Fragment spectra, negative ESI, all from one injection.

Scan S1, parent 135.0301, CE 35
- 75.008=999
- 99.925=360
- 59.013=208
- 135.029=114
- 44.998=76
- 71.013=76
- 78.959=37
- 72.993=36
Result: [M-H]- of Threonic acid (C4H8O5); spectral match. O=C(O)C(O)C(O)CO. RT 1.1 min.
Fragment ions: 44.998 CHO2- (loss of C3H6O3); 59.013 C2H3O2- acetate or sugar cross-ring ion; 71.013 C3H3O2- (loss of CH2O2 + H2O); 72.993 C2HO3- (loss of C2H6O2); 75.008 C2H3O3- (loss of C2H4O2); 135.029 C4H7O5- precursor

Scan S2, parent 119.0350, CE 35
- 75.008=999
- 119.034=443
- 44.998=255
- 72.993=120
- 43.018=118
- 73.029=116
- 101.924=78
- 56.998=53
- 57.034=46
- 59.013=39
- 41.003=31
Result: Ion formula C4H7O4-; adduct and structure open. Likely class: Organooxygen compounds. Confidence 1.00. RT 1.4 min.
Fragment ions: 43.018 C2H3O- (loss of C2H4O3); 44.998 CHO2- (loss of C3H6O2); 56.998 C2HO2- (loss of C2H6O2); 57.034 C3H5O- (loss of CH2O3); 72.993 C2HO3- (loss of C2H6O); 73.029 C3H5O2- (loss of CH2O2); 75.008 C2H3O3- (loss of C2H4O); 119.034 C4H7O4- precursor

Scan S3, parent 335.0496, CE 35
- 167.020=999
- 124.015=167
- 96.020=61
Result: Ion formula C10H7N8O6-; adduct and structure open. Confidence 0.95. RT 1.5 min.
Fragment ions: 96.020 C3H2N3O-; 124.015 C4H2N3O2-; 167.020 C5H3N4O3-

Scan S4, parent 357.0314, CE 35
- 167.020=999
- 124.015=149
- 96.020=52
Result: Ion formula C10H6N8NaO6-; adduct and structure open. Another ion of the same compound would help confirm this. Confidence 0.96. RT 1.5 min.
Fragment ions: 96.020 C3H2N3O-; 124.015 C4H2N3O2-; 167.020 C5H3N4O3-

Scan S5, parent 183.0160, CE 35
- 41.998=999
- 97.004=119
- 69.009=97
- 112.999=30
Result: Ion C5H3N4O4-, likely [M-H]- of C5H4N4O4; structure open. Confidence 0.99. RT 1.5 min.
Candidates for C5H4N4O4 [M-H]-, with the chance of each: 1,3,6,8-Tetraazaspiro[4.4]nonane-2,4,7,9-tetrone, O=C1NC(=O)C2(N1)NC(=O)NC2=O: 0.24; 5-Hydroxyisourate, O=C1N=C(O)C2(O)NC(O)=NC2=N1: 0.18; O=C1NC(=O)C23NC(=O)NC2(N1)O3: 0.08; 4-hydroxy-3,9-dihydropurine-2,6,8-trione, O=C1N=C2C(=O)NC(=O)NC2(O)N1: 0.03; not listed: 0.47
Fragment ions: 41.998 CNO-; 69.009 C2HN2O-; 97.004 C3HN2O2- (loss of C2H2N2O2)

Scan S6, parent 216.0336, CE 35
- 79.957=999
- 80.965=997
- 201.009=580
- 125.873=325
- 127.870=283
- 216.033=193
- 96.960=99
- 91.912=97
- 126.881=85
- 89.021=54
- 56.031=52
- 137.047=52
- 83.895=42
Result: Ion C8H10NO4S-, likely [M-H]- of C8H11NO4S; structure open. Confidence 0.96. RT 1.6 min.
Fragment ions: 80.965 HO3S-; 96.960 HO4S-; 201.009 C7H7NO4S-•; 216.033 C8H10NO4S- precursor

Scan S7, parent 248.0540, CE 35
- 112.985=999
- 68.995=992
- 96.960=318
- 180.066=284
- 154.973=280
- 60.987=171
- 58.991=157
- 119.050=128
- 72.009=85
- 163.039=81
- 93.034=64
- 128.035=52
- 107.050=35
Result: Ion formula C10H11NNaO5-; adduct and structure open. Likely class: Carboxylic acids and derivatives. Another ion of the same compound would help confirm this. Confidence 0.97. RT 1.7 min.
Fragment ions: 68.995 CH2NaO2-; 72.009 C2H2NO2-; 93.034 C6H5O-; 112.985 C2H2NaO4-; 119.050 C8H7O-; 128.035 C5H6NO3-; 163.039 C9H7O3- (loss of CH4NNaO2); 180.066 C9H10NO3- (loss of CHNaO2)

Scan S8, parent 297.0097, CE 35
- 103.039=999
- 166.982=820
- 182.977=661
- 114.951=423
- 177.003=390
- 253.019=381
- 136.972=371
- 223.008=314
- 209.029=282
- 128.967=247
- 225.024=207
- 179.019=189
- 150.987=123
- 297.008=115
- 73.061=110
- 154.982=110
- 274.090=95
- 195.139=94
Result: C8H9O12- fits the precursor and fragments; [M-H]- of C8H10O12. Structure not assigned. RT 2.6 min.
Fragment ions: 103.039 C4H7O3-; 136.972 C2HO7-; 150.987 C3H3O7-; 154.982 C2H3O8-; 166.982 C3H3O8-; 177.003 C5H5O7-; 179.019 C5H7O7-; 182.977 C3H3O9-; 209.029 C6H9O8- (loss of C2O4); 223.008 C6H7O9- (loss of C2H2O3); 225.024 C6H9O9- (loss of C2O3); 253.019 C7H9O10- (loss of CO2); 297.008 C8H9O12- precursor

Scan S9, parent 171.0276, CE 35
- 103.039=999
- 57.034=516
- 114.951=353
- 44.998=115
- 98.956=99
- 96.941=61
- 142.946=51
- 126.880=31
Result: Ion C5H8NaO5-, likely [M-H+HCOONa]- of C4H8O3; structure open. Another ion of the same compound would help confirm this. Confidence 0.92. RT 2.6 min.
Fragment ions: 44.998 CHO2-; 57.034 C3H5O-; 103.039 C4H7O3- (loss of CHNaO2)

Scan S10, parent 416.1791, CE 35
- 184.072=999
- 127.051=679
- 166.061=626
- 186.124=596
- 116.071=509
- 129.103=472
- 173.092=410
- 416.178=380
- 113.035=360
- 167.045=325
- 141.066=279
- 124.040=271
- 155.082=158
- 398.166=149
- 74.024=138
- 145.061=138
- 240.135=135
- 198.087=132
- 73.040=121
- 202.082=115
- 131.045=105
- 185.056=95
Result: Ion C16H26N5O8-, likely [M-H]- of C16H27N5O8; structure open. Confidence 0.99. RT 3.6 min.
Candidates for C16H27N5O8 [M-H]-, with the chance of each: CC(C)C(NC(=O)CNC(=O)CNC(=O)CNC(=O)C(N)CCC(=O)O)C(=O)O (in silico): 0.14; not listed: 0.86
Fragment ions: 73.040 C2H5N2O-; 74.024 C2H4NO2-; 113.035 C4H5N2O2-; 116.071 C5H10NO2-; 124.040 C6H6NO2-; 127.051 C5H7N2O2-; 129.103 C6H13N2O-; 131.045 C4H7N2O3-; 141.066 C6H9N2O2-; 145.061 C5H9N2O3-; 155.082 C7H11N2O2-; 166.061 C7H8N3O2-; 167.045 C7H7N2O3-; 173.092 C7H13N2O3-; 184.072 C7H10N3O3-; 185.056 C7H9N2O4-; 186.124 C8H16N3O2-; 198.087 C8H12N3O3-; 202.082 C7H12N3O4-; 240.135 C11H18N3O3-; 398.166 C16H24N5O7- (loss of H2O); 416.178 C16H26N5O8- precursor

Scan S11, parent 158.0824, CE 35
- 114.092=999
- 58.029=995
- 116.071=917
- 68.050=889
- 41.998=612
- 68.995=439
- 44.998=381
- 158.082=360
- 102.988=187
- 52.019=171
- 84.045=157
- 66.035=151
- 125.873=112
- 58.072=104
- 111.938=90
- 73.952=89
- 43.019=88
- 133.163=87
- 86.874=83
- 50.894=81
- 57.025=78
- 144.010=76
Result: Ion formula C7H12NO3-; adduct and structure open. Confidence 1.00. RT 5.4 min.
Fragment ions: 41.998 CNO-; 43.019 C2H3O-; 44.998 CHO2-; 52.019 C3H2N-; 58.029 C2H4NO-; 66.035 C4H4N- (loss of C3H8O3); 68.050 C4H6N- (loss of C3H6O3); 84.045 C4H6NO- (loss of C3H6O2); 114.092 C6H12NO- (loss of CO2); 116.071 C5H10NO2- (loss of C2H2O); 158.082 C7H12NO3- precursor

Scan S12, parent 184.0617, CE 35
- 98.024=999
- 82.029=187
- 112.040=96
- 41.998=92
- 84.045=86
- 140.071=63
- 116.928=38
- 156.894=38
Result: Ion C8H10NO4-, likely [M-H]- of C8H11NO4; structure open. Likely class: Carboxylic acids and derivatives. Confidence 0.98. RT 5.4 min.
Candidates for C8H11NO4 [M-H]-, with the chance of each: 2-(2,5-dioxopyrrolidin-1-yl)butanoic acid, CCC(C(=O)O)N1C(=O)CCC1=O: 0.42; not listed: 0.58
Fragment ions: 41.998 CNO-; 82.029 C4H4NO-; 84.045 C4H6NO-; 98.024 C4H4NO2- (loss of C4H6O2); 112.040 C5H6NO2- (loss of C3H4O2); 140.071 C7H10NO2- (loss of CO2)

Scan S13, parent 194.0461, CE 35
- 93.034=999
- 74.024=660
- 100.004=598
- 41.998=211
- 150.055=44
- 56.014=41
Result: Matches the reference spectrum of 4-Hydroxyhippuric acid. Formula C9H9NO4, ion [M-H]-, structure C(NC(=O)c1ccc(O)cc1)C(=O)O. RT 5.5 min.
Fragment ions: 41.998 CNO- cyanate; 56.014 C2H2NO-; 74.024 C2H4NO2- glycinate; 93.034 C6H5O- (piece *c1ccc(O)cc1); 100.004 C3H2NO3- (loss of C6H6O); 150.055 C8H8NO2- (loss of CO2)

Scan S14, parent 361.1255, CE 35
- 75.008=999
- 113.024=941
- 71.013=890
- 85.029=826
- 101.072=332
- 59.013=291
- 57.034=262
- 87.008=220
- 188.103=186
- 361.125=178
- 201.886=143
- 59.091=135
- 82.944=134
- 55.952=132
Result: Ion formula probably C14H21N2O9-. Confidence 0.58. RT 5.6 min.
Fragment ions: 57.034 C3H5O-; 59.013 C2H3O2-; 71.013 C3H3O2-; 75.008 C2H3O3-; 85.029 C4H5O2-; 87.008 C3H3O3-; 101.072 C4H9N2O-; 113.024 C5H5O3-; 361.125 C14H21N2O9- precursor

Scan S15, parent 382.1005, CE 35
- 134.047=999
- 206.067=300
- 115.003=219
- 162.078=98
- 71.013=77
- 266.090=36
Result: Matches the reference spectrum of S-N6-succinyladenosine. Formula C14H17N5O8, ion [M-H]-, structure O=C(O)CC(Nc1ncnc2c1ncn2C1OC(CO)C(O)C1O)C(=O)O. RT 5.6 min.
Fragment ions: 71.013 C3H3O2-; 115.003 C4H3O4- (piece *C(CC(=O)O)C(=O)O); 134.047 C5H4N5- deprotonated adenine; 162.078 C7H8N5-; 206.067 C8H8N5O2-

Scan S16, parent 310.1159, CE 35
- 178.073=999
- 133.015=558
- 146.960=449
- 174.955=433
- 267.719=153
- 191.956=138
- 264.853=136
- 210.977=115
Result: Ion C12H16N5O5-, likely [M-H]- of C12H17N5O5; structure open. Confidence 0.97. RT 5.6 min.
Candidates for C12H17N5O5 [M-H]-, with the chance of each: CCNc1nc2c(ncn2C2OC(CO)C(O)C2O)c(=O)[nH]1: 0.09; N2,N2-Dimethylguanosine, CN(C)c1nc2c(ncn2C2OC(CO)C(O)C2O)c(=O)[nH]1: 0.05; not listed: 0.86
Fragment ions: 178.073 C7H8N5O-

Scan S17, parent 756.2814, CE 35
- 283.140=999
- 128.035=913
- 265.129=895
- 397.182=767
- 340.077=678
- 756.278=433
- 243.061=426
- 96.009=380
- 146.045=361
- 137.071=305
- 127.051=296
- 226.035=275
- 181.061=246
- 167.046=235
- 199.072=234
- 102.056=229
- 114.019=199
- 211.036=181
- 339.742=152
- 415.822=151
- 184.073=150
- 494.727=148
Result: Formula C35H41F2N7O10 ([M-H]-), rings plus double bonds: 18. No structure assigned. RT 5.7 min.
Fragment ions: 96.009 C4H2NO2-; 102.056 C4H8NO2-; 127.051 C5H7N2O2-; 128.035 C5H6NO3-; 137.071 C7H9N2O-; 146.045 C5H8NO4-; 181.061 C8H9N2O3-; 265.129 C12H17N4O3-; 283.140 C12H19N4O4-; 756.278 C35H40F2N7O10- precursor

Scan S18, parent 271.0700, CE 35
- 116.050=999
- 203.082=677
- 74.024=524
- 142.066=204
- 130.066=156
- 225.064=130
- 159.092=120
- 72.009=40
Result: Ion formula C12H12N2NaO4-; adduct and structure open. Another ion of the same compound would help confirm this. Confidence 0.98. RT 5.8 min.
Fragment ions: 72.009 C2H2NO2-; 74.024 C2H4NO2-; 116.050 C8H6N-; 130.066 C9H8N-; 142.066 C10H8N-; 159.092 C10H11N2-; 203.082 C11H11N2O2- (loss of CHNaO2); 225.064 C11H10N2NaO2- (loss of CH2O2)

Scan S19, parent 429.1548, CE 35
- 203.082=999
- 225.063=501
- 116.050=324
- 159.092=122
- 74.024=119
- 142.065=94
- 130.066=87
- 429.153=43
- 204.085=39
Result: Ion formula C22H22N4NaO4-; adduct and structure open. Another ion of the same compound would help confirm this. Confidence 0.97. RT 5.8 min.
Fragment ions: 74.024 C2H4NO2-; 116.050 C8H6N-; 130.066 C9H8N-; 142.065 C10H8N-; 159.092 C10H11N2-; 203.082 C11H11N2O2-; 225.063 C11H10N2NaO2-; 429.153 C22H22N4NaO4- precursor

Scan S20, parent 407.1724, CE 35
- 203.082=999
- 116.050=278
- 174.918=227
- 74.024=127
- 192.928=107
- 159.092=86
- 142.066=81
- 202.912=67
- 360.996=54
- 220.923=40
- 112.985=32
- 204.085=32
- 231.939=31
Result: Ion formula C22H23N4O4-; adduct and structure open. Confidence 0.99. RT 5.8 min.
Fragment ions: 74.024 C2H4NO2-; 116.050 C8H6N-; 142.066 C10H8N-; 159.092 C10H11N2-; 203.082 C11H11N2O2-

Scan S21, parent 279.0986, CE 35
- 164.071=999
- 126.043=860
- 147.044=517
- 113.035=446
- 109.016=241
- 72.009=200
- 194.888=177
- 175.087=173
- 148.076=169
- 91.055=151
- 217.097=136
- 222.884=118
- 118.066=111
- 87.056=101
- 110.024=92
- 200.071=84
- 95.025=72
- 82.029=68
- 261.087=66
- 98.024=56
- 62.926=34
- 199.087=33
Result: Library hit: Asp-Phe; C13H16N2O5; [M-H]-; NC(CC(=O)O)C(=O)NC(Cc1ccccc1)C(=O)O. RT 5.9 min.
Fragment ions: 72.009 C2H2NO2-; 82.029 C4H4NO-; 87.056 C3H7N2O-; 91.055 C7H7- (piece *Cc1ccccc1); 95.025 C4H3N2O-; 98.024 C4H4NO2-; 109.016 C5H3NO2-•; 110.024 C5H4NO2-; 113.035 C4H5N2O2-; 118.066 C8H8N-; 126.043 C5H6N2O2-•; 147.044 C9H7O2- (piece *C(Cc1ccccc1)C(=O)O); 148.076 C9H10NO-; 164.071 C9H10NO2- (piece *NC(Cc1ccccc1)C(=O)O); 175.087 C10H11N2O-; 199.087 C12H11N2O- (loss of CH4O4); 200.071 C12H10NO2- (loss of CH5NO3); 217.097 C12H13N2O2- (loss of CH2O3); 261.087 C13H13N2O4- (loss of H2O)

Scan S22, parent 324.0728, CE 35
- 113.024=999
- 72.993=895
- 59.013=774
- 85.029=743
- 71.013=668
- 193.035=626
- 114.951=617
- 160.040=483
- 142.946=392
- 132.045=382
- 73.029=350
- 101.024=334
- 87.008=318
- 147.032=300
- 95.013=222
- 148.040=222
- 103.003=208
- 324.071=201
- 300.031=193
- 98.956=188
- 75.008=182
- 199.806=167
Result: Ion C14H14NO8-, likely [M-H]- of C14H15NO8; structure open. Confidence 0.95. RT 5.9 min.
Fragment ions: 59.013 C2H3O2-; 71.013 C3H3O2-; 72.993 C2HO3-; 73.029 C3H5O2-; 75.008 C2H3O3-; 85.029 C4H5O2-; 87.008 C3H3O3-; 95.013 C5H3O2-; 101.024 C4H5O3-; 103.003 C3H3O4-; 113.024 C5H5O3-; 132.045 C8H6NO-; 147.032 C8H5NO2-•; 148.040 C8H6NO2-; 160.040 C9H6NO2-; 193.035 C6H9O7-; 324.071 C14H14NO8- precursor

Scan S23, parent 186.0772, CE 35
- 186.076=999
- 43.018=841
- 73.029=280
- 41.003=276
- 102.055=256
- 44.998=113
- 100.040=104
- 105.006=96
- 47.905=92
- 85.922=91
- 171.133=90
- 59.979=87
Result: Ion C8H12NO4-, likely [M-H]- of C8H13NO4; structure open. Confidence 0.85. RT 5.9 min.
Fragment ions: 41.003 C2HO-; 43.018 C2H3O-; 44.998 CHO2-; 73.029 C3H5O2-; 100.040 C4H6NO2- (loss of C4H6O2); 102.055 C4H8NO2- (loss of C4H4O2); 186.076 C8H12NO4- precursor

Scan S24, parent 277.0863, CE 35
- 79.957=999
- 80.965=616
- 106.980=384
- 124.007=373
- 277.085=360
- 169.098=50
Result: Ion C10H17N2O5S-, likely [M-H]- of C10H18N2O5S; structure open. Confidence 0.98. RT 6.0 min.
Candidates for C10H18N2O5S [M-H]-, with the chance of each: O=C(CCCNC(=O)C1CC1)NCCS(=O)(=O)O (in silico): 0.07; C=C(C)C(=O)NCCCC(=O)NCCS(=O)(=O)O (in silico): 0.05; not listed: 0.88
Fragment ions: 80.965 HO3S-; 106.980 C2H3O3S-; 124.007 C2H6NO3S-; 169.098 C8H13N2O2-; 277.085 C10H17N2O5S- precursor

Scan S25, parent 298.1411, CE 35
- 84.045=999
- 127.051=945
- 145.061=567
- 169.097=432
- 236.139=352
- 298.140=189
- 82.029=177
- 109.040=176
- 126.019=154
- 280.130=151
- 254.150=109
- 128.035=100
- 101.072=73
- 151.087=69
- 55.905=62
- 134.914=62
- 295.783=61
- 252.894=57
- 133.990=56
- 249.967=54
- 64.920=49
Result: Ion C13H20N3O5-, likely [M-H]- of C13H21N3O5; structure open. Likely class: Carboxylic acids and derivatives. Confidence 0.99. RT 6.0 min.
Fragment ions: 82.029 C4H4NO-; 84.045 C4H6NO-; 101.072 C4H9N2O-; 109.040 C5H5N2O-; 126.019 C5H4NO3-; 127.051 C5H7N2O2-; 128.035 C5H6NO3-; 145.061 C5H9N2O3-; 151.087 C8H11N2O-; 169.097 C8H13N2O2-; 236.139 C12H18N3O2- (loss of CH2O3); 254.150 C12H20N3O3- (loss of CO2); 280.130 C13H18N3O4- (loss of H2O); 298.140 C13H20N3O5- precursor

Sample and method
Organism: Homo sapiens
Mass spectrometer: Thermo Orbitrap Fusion Lumos Tribrid
Preparation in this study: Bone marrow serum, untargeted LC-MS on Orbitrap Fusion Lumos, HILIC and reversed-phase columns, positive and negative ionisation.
Sample metadata: material: bone marrow serum; treatment: CD19 CAR T cell therapy; clinical group: leukemia, long-term responder to CD19 CAR T therapy; method: reversed-phase negative; time: day 28 after CAR T infusion
Study: Immunometabolic determinants of long-term response in bone marrow of the leukemia patients receiving CD19 CAR T cell therapy
Accession: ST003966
